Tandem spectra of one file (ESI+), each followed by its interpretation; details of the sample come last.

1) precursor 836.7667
strong (>30%): 88.1129 551.4987 577.5163 [C37H69O4+]
medium (5-30%): 523.4706 [C33H63O4+] 549.4845 [C35H65O4+] 563.4593 605.5491 [C39H73O4+] 819.7028
weak (<5%): 184.0719 313.2710 545.4619 575.4993
Interpretation: Composition C52H102NO6+; not identified further. Class: Glycerolipids. Retention time: 592 s.

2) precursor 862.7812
strong (>30%): 88.1138 551.5001 [C35H67O4+] 575.5012 [C37H67O4+] 577.5170 [C37H69O4+] 603.5316 [C39H71O4+]
medium (5-30%): 313.2724 [C19H37O3+] 549.4857 [C35H65O4+] 589.4845 844.7292 845.7181
weak (<5%): 339.2878 545.4529 547.4752 563.4644 [C35H63O5+] 605.5484
Interpretation: Composition C54H104NO6+; not identified further. Class: Glycerolipids. Retention time: 595 s.

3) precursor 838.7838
strong (>30%): 88.1126 551.5026 [C35H67O4+] 838.7735
medium (5-30%): 579.5261
weak (<5%): 184.0749 523.4683 535.4673 537.4824 547.4827 549.4851 559.4788 565.4903 575.5045 582.4627 587.4965 761.5038 791.5636 821.7103
Interpretation: Composition C52H104NO6+; not identified further. Class: Glycerolipids. Retention time: 607 s.

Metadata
Organism: Homo sapiens
Time: visit 3
Clinical group: metabolic syndrome
Material: plasma
Study: Metabolomics Workbench ST000663 - GNPS - Metabolic Syndrome Plasma Lipidomics
MassIVE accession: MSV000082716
